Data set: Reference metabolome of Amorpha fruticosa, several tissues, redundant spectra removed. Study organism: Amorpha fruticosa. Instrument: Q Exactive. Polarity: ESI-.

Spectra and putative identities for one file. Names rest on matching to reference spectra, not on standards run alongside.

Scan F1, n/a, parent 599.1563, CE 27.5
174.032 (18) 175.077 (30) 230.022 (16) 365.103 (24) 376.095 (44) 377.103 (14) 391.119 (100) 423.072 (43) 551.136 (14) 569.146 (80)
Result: Ion C33H27O11-, likely [M-H]- of C33H28O11; structure open. Confidence 0.96.
Fragment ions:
- 174.032 C10H6O3-•
- 175.077 C11H11O2-
- 365.103 C21H17O6-
- 376.095 C22H16O6-•
- 377.103 C22H17O6-
- 391.119 C23H19O6-
- 423.072 C22H15O9- (C11H12O2 lost)
- 551.136 C32H23O9- (CH4O2 lost)
- 569.146 C32H25O10- (CH2O lost)

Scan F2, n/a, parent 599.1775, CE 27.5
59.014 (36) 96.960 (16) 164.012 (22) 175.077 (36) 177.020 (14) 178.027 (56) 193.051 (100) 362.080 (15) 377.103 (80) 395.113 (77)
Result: Ion C30H31O13-, likely [M-H]- of C30H32O13; structure open. Confidence 0.98.
Fragment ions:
- 59.014 C2H3O2-
- 175.077 C11H11O2-
- 177.020 C9H5O4-
- 178.027 C9H6O4-•
- 193.051 C10H9O4-
- 362.080 C21H14O6-•
- 377.103 C22H17O6-
- 395.113 C22H19O7-

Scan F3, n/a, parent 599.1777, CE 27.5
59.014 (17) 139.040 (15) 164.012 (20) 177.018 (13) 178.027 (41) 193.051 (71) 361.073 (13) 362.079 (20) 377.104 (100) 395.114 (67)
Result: Ion C30H31O13-, likely [M-H]- of C30H32O13; structure open. Confidence 0.98.
Fragment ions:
- 59.014 C2H3O2-
- 139.040 C7H7O3-
- 178.027 C9H6O4-•
- 193.051 C10H9O4-
- 361.073 C21H13O6-
- 362.079 C21H14O6-•
- 377.104 C22H17O6-
- 395.114 C22H19O7-

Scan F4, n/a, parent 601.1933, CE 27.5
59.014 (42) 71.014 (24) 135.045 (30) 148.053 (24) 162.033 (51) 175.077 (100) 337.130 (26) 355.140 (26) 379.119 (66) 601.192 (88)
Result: Formula only (level 4): ion C30H33O13-; adduct uncertain.
Fragment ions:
- 59.014 C2H3O2-
- 71.014 C3H3O2-
- 135.045 C8H7O2-
- 148.053 C9H8O2-•
- 162.033 C9H6O3-•
- 175.077 C11H11O2-
- 337.130 C17H21O7-
- 355.140 C17H23O8-
- 379.119 C22H19O6-
- 601.192 C30H33O13- (precursor)

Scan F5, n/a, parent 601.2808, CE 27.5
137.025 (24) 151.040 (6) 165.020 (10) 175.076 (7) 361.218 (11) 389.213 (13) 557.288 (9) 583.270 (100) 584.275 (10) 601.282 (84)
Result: Precursor ion composition C36H41O8-; no structure assigned.
Fragment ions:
- 137.025 C7H5O3-
- 151.040 C8H7O3-
- 165.020 C8H5O4-
- 175.076 C11H11O2-
- 361.218 C25H29O2-
- 389.213 C26H29O3-
- 583.270 C36H39O7- (H2O lost)
- 601.282 C36H41O8- (precursor)

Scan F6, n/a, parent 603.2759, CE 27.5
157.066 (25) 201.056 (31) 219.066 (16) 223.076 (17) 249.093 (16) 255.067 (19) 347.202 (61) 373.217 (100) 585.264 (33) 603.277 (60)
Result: Best formula C39H40O6 as [M-H]-; not identified further.
Fragment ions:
- 157.066 C11H9O-
- 201.056 C12H9O3-
- 219.066 C12H11O4-
- 223.076 C15H11O2-
- 249.093 C17H13O2-
- 255.067 C15H11O4-
- 347.202 C24H27O2-
- 373.217 C26H29O2-
- 585.264 C39H37O5- (H2O lost)
- 603.277 C39H39O6- (precursor)

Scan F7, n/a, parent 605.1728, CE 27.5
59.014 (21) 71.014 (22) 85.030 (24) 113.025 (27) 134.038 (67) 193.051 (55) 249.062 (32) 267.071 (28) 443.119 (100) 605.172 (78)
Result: Ion C25H33O17-, likely [M-H]- of C25H34O17; structure open. Confidence 0.99.
Fragment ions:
- 59.014 C2H3O2-
- 71.014 C3H3O2-
- 85.030 C4H5O2-
- 113.025 C5H5O3-
- 134.038 C8H6O2-•
- 193.051 C10H9O4-
- 249.062 C9H13O8-
- 443.119 C19H23O12- (C6H10O5 lost)
- 605.172 C25H33O17- (precursor)

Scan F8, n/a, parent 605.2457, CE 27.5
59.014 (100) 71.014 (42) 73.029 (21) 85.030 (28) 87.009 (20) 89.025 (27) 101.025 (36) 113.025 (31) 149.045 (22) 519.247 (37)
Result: Ion C27H41O15-, likely [M-H]- of C27H42O15; structure open. Confidence 0.95.
Ranked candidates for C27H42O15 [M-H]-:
- 15% CC(CCC1C(CO)=CC(=O)CC1(C)C)OC1OC(COC(=O)CC(=O)O)C(O)C(O)C1OC1OCC(O)(CO)C1O
- 85% something else
Fragment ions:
- 59.014 C2H3O2-
- 71.014 C3H3O2-
- 73.029 C3H5O2-
- 85.030 C4H5O2-
- 87.009 C3H3O3-
- 89.025 C3H5O3-
- 101.025 C4H5O3-
- 113.025 C5H5O3-
- 149.045 C5H9O5-

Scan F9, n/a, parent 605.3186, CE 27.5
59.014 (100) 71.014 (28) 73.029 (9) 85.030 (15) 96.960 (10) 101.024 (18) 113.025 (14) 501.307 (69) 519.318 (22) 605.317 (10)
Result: Ion formula C29H49O13-; adduct and structure open. Confidence 0.93.
Fragment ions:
- 59.014 C2H3O2-
- 71.014 C3H3O2-
- 73.029 C3H5O2-
- 85.030 C4H5O2-
- 101.024 C4H5O3-
- 113.025 C5H5O3-
- 501.307 C26H45O9- (C3H4O4 lost)
- 519.318 C26H47O10- (C3H2O3 lost)
- 605.317 C29H49O13- (precursor)

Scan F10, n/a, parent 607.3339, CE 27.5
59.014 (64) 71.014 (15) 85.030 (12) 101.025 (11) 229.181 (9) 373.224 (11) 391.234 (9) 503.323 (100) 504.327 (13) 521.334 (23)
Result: Ion formula C29H51O13-; adduct and structure open. Confidence 0.95.
Fragment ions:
- 59.014 C2H3O2-
- 71.014 C3H3O2-
- 85.030 C4H5O2-
- 101.025 C4H5O3-
- 229.181 C13H25O3-
- 373.224 C19H33O7-
- 391.234 C19H35O8-
- 503.323 C26H47O9- (C3H4O4 lost)
- 521.334 C26H49O10- (C3H2O3 lost)

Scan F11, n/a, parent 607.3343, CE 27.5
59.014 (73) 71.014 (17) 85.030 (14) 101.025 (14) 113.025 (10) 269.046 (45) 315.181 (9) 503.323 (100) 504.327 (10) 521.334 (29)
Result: Ion C29H51O13-, likely [M-H]- of C29H52O13; structure open. Confidence 0.90.
Fragment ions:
- 59.014 C2H3O2-
- 71.014 C3H3O2-
- 85.030 C4H5O2-
- 101.025 C4H5O3-
- 113.025 C5H5O3-
- 269.046 C15H9O5-
- 503.323 C26H47O9- (C3H4O4 lost)
- 521.334 C26H49O10- (C3H2O3 lost)

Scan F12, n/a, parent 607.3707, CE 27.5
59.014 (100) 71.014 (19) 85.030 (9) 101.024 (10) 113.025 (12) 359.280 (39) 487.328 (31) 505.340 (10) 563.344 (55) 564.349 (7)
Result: Ion formula C30H55O12-; adduct and structure open. Confidence 0.97.
Ranked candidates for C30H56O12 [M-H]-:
- 7% CCCCCCCCCCCCCCCCOC1OC(COC(C)=O)C(O)C(O)C1OC1OC(CO)C(O)C(O)C1O
- 6% CCCCCCCCCCCCCCCCOC1OC(CO)C(O)C(O)C1OC1OC(COC(C)=O)C(O)C(O)C1O (in silico)
- 87% something else
Fragment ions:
- 59.014 C2H3O2-
- 71.014 C3H3O2-
- 85.030 C4H5O2-
- 101.024 C4H5O3-
- 113.025 C5H5O3-
- 359.280 C20H39O5-
- 487.328 C26H47O8- (C4H8O4 lost)
- 505.340 C26H49O9- (C4H6O3 lost)
- 563.344 C28H51O11- (C2H4O lost)

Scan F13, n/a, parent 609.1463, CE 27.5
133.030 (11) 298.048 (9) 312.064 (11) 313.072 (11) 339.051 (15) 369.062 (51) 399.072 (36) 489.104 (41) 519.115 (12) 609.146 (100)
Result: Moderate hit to Luteolin 6-C-glucoside 8-C-arabinoside, O=c1cc(-c2ccc(O)c(O)c2)oc2c(C3OC(CO)C(O)C(O)C3O)c(O)c(C3OC(CO)C(O)C(O)C3O)c(O)c12; C27H30O16 as [M-H]-. The formula is firmer than the structure.
Fragment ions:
- 298.048 C16H10O6-•
- 312.064 C17H12O6-•
- 313.072 C17H13O6-
- 339.051 C18H11O7-
- 369.062 C19H13O8-
- 399.072 C20H15O9-
- 489.104 C23H21O12- (C4H8O4 lost)
- 519.115 C24H23O13- (C3H6O3 lost)
- 609.146 C27H29O16- (precursor)

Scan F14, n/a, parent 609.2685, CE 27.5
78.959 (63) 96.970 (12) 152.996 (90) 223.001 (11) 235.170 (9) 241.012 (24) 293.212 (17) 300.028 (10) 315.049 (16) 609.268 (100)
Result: Ion formula C27H46O13P-; adduct and structure open. Likely class: Glycerophospholipids. Confidence 1.00.
Fragment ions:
- 78.959 O3P-
- 96.970 H2O4P-
- 152.996 C3H6O5P-
- 223.001 C6H8O7P-
- 235.170 C15H23O2-
- 241.012 C6H10O8P-
- 293.212 C18H29O3-
- 300.028 C15H8O7-•
- 315.049 C9H16O10P-
- 609.268 C27H46O13P- (precursor)

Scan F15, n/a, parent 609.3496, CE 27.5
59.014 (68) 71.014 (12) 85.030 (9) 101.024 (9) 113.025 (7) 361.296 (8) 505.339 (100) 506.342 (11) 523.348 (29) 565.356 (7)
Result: Ion formula C29H53O13-; adduct and structure open. Confidence 0.95.
Fragment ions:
- 59.014 C2H3O2-
- 71.014 C3H3O2-
- 85.030 C4H5O2-
- 101.024 C4H5O3-
- 113.025 C5H5O3-
- 361.296 C20H41O5-
- 505.339 C26H49O9- (C3H4O4 lost)
- 523.348 C26H51O10- (C3H2O3 lost)

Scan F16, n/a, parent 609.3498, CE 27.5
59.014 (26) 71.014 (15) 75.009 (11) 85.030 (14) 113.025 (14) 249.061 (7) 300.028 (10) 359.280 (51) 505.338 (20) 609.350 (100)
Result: Ion C29H53O13-, likely [M-H]- of C29H54O13; structure open. Confidence 0.93.
Fragment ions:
- 59.014 C2H3O2-
- 71.014 C3H3O2-
- 75.009 C2H3O3-
- 85.030 C4H5O2-
- 113.025 C5H5O3-
- 249.061 C9H13O8-
- 359.280 C20H39O5-
- 505.338 C26H49O9- (C3H4O4 lost)
- 609.350 C29H53O13- (precursor)

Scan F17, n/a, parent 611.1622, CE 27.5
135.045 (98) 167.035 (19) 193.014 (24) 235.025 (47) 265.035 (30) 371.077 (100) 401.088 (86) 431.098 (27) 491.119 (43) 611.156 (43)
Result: Ion C27H31O16-, likely [M-H]- of C27H32O16; structure open. Confidence 1.00.
Ranked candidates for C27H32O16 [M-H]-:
- 8% O=C(CC(=O)c1c(O)c(C2OC(CO)C(O)C(O)C2O)c(O)c(C2OC(CO)C(O)C(O)C2O)c1O)c1ccc(O)cc1
- 6% O=C1CC(c2ccc(O)c(O)c2)Oc2c1c(O)c(C1OC(CO)C(O)C(O)C1O)c(O)c2C1OC(CO)C(O)C(O)C1O (in silico)
- 5% O=C1CC(O)(c2ccc(O)cc2)Oc2c1c(O)c(C1OC(CO)C(O)C(O)C1O)c(O)c2C1OC(CO)C(O)C(O)C1O
- 81% something else
Fragment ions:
- 135.045 C8H7O2-
- 167.035 C8H7O4-
- 193.014 C9H5O5-
- 235.025 C11H7O6-
- 265.035 C12H9O7-
- 371.077 C19H15O8-
- 401.088 C20H17O9-
- 431.098 C21H19O10- (C6H12O6 lost)
- 491.119 C23H23O12- (C4H8O4 lost)
- 611.156 C27H31O16- (precursor)

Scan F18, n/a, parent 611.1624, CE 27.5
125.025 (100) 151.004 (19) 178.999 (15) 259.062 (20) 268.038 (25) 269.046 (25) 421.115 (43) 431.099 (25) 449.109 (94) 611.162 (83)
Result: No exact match. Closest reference: Hovetrichoside C, O=C1c2c(OC3OC(CO)C(O)C(O)C3O)cc(O)cc2OC1(O)Cc1ccc(O)cc1 ([M-H]- 449.1089), shifted by +162.0528 (+C6H10O5). That gives C27H32O16 ([M-H]-). Suggests a hexose added (glycoside). The link is tentative.
Fragment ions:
- 125.025 C6H5O3-
- 259.062 C14H11O5-
- 269.046 C15H9O5-
- 421.115 C20H21O10- (C7H10O6 lost)
- 431.099 C21H19O10- (C6H12O6 lost)
- 449.109 C21H21O11- (C6H10O5 lost)
- 611.162 C27H31O16- (precursor)

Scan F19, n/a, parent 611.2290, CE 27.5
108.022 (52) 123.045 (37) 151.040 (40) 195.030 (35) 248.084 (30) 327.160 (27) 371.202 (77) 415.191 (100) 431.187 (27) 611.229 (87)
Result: Ion C36H35O9-, likely [M-H]- of C36H36O9; structure open. Confidence 0.85.
Fragment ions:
- 108.022 C6H4O2-•
- 123.045 C7H7O2-
- 151.040 C8H7O3-
- 195.030 C9H7O5-
- 248.084 C17H12O2-•
- 327.160 C20H23O4-
- 371.202 C26H27O2-
- 415.191 C27H27O4- (C9H8O5 lost)
- 431.187 C27H27O5- (C9H8O4 lost)
- 611.229 C36H35O9- (precursor)

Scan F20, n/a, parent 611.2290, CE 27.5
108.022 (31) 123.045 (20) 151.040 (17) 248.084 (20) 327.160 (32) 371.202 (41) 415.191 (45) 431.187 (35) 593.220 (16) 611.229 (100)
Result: Ion formula C36H35O9-; adduct and structure open. Confidence 0.90.
Fragment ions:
- 108.022 C6H4O2-•
- 123.045 C7H7O2-
- 151.040 C8H7O3-
- 248.084 C17H12O2-•
- 327.160 C20H23O4-
- 371.202 C26H27O2-
- 415.191 C27H27O4- (C9H8O5 lost)
- 431.187 C27H27O5- (C9H8O4 lost)
- 593.220 C36H33O8- (H2O lost)
- 611.229 C36H35O9- (precursor)

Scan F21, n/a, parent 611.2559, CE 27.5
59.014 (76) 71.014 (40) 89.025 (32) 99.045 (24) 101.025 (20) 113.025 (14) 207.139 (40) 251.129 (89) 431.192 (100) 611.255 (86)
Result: Ion C26H43O16-, likely [M-H]- of C26H44O16; structure open. Confidence 0.92.
Fragment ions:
- 59.014 C2H3O2-
- 71.014 C3H3O2-
- 89.025 C3H5O3-
- 99.045 C5H7O2-
- 101.025 C4H5O3-
- 113.025 C5H5O3-
- 207.139 C13H19O2-
- 251.129 C14H19O4-
- 431.192 C20H31O10- (C6H12O6 lost)
- 611.255 C26H43O16- (precursor)

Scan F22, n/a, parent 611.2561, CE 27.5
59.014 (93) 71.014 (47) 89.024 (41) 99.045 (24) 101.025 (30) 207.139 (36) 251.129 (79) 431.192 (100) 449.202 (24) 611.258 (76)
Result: Ion C26H43O16-, likely [M-H]- of C26H44O16; structure open. Confidence 0.90.
Fragment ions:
- 59.014 C2H3O2-
- 71.014 C3H3O2-
- 89.024 C3H5O3-
- 99.045 C5H7O2-
- 101.025 C4H5O3-
- 207.139 C13H19O2-
- 251.129 C14H19O4-
- 431.192 C20H31O10- (C6H12O6 lost)
- 611.258 C26H43O16- (precursor)

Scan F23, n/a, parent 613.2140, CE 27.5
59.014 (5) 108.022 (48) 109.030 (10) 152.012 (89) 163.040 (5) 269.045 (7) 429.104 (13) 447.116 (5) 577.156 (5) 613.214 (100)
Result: Ion formula C28H37O15-; adduct and structure open. Confidence 0.98.
Fragment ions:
- 59.014 C2H3O2-
- 108.022 C6H4O2-•
- 109.030 C6H5O2-
- 152.012 C7H4O4-•
- 163.040 C9H7O3-
- 269.045 C15H9O5-
- 429.104 C18H21O12- (C10H16O3 lost)
- 447.116 C18H23O13- (C10H14O2 lost)
- 613.214 C28H37O15- (precursor)

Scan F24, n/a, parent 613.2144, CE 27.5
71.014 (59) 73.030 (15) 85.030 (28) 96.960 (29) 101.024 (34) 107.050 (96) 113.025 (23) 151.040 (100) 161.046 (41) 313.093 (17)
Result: Ion formula C28H37O15-; adduct and structure open. Confidence 0.99.
Fragment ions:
- 71.014 C3H3O2-
- 73.030 C3H5O2-
- 85.030 C4H5O2-
- 101.024 C4H5O3-
- 107.050 C7H7O-
- 113.025 C5H5O3-
- 151.040 C8H7O3-
- 161.046 C6H9O5-
- 313.093 C14H17O8-

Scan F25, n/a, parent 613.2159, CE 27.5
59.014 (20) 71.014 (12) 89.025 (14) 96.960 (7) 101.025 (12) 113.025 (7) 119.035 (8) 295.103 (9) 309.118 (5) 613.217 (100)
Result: Formula C32H33F3N2O7 ([M-H]-), rings plus double bonds: 16. No structure assigned.
Fragment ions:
- 59.014 C2H3O2-
- 71.014 C3H3O2-
- 89.025 C3H5O3-
- 101.025 C4H5O3-
- 113.025 C5H5O3-
- 119.035 C4H7O4-
- 613.217 C32H32F3N2O7- (precursor)

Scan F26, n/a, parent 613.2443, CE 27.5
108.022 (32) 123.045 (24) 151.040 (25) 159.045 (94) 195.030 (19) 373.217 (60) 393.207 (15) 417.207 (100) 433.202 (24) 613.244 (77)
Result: Formula C36H38O9 ([M-H]-), rings plus double bonds: 18. No structure assigned.
Fragment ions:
- 108.022 C6H4O2-•
- 123.045 C7H7O2-
- 151.040 C8H7O3-
- 159.045 C10H7O2-
- 195.030 C9H7O5-
- 373.217 C26H29O2-
- 393.207 C25H29O4-
- 417.207 C27H29O4- (C9H8O5 lost)
- 433.202 C27H29O5- (C9H8O4 lost)
- 613.244 C36H37O9- (precursor)

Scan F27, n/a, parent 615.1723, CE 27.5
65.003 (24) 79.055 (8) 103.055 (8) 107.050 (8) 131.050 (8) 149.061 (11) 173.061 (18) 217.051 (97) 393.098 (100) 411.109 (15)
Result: Ion C30H31O14-, likely [M-H]- of C30H32O14; structure open. Confidence 0.94.
Fragment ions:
- 65.003 C4HO-
- 79.055 C6H7-
- 103.055 C8H7-
- 107.050 C7H7O-
- 131.050 C9H7O-
- 149.061 C9H9O2-
- 173.061 C11H9O2-
- 217.051 C12H9O4-
- 393.098 C22H17O7-
- 411.109 C22H19O8-

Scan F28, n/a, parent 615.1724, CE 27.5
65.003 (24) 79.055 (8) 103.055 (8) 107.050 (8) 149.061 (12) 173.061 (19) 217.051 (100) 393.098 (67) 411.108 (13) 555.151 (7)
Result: Ion C30H31O14-, likely [M-H]- of C30H32O14; structure open. Confidence 0.94.
Fragment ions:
- 65.003 C4HO-
- 79.055 C6H7-
- 103.055 C8H7-
- 107.050 C7H7O-
- 149.061 C9H9O2-
- 173.061 C11H9O2-
- 217.051 C12H9O4-
- 393.098 C22H17O7-
- 411.108 C22H19O8-
- 555.151 C28H27O12- (C2H4O2 lost)

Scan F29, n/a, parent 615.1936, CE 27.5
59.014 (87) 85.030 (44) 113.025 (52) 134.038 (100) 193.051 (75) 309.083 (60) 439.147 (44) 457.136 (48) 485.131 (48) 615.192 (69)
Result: Ion formula probably C27H35O16-. Confidence 0.85.
Fragment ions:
- 59.014 C2H3O2-
- 85.030 C4H5O2-
- 113.025 C5H5O3-
- 134.038 C8H6O2-•
- 193.051 C10H9O4-
- 309.083 C11H17O10-
- 439.147 C17H27O13- (C10H8O3 lost)
- 457.136 C20H25O12- (C7H10O4 lost)
- 485.131 C21H25O13- (C6H10O3 lost)
- 615.192 C27H35O16- (precursor)

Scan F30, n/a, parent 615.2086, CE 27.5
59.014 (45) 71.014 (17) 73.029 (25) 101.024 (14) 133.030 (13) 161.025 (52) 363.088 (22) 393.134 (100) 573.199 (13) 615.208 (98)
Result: Ion formula probably C31H35O13-. Confidence 0.88.
Fragment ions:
- 59.014 C2H3O2-
- 71.014 C3H3O2-
- 73.029 C3H5O2-
- 101.024 C4H5O3-
- 133.030 C8H5O2-
- 161.025 C9H5O3-
- 363.088 C21H15O6-
- 393.134 C23H21O6-
- 573.199 C29H33O12- (C2H2O lost)
- 615.208 C31H35O13- (precursor)
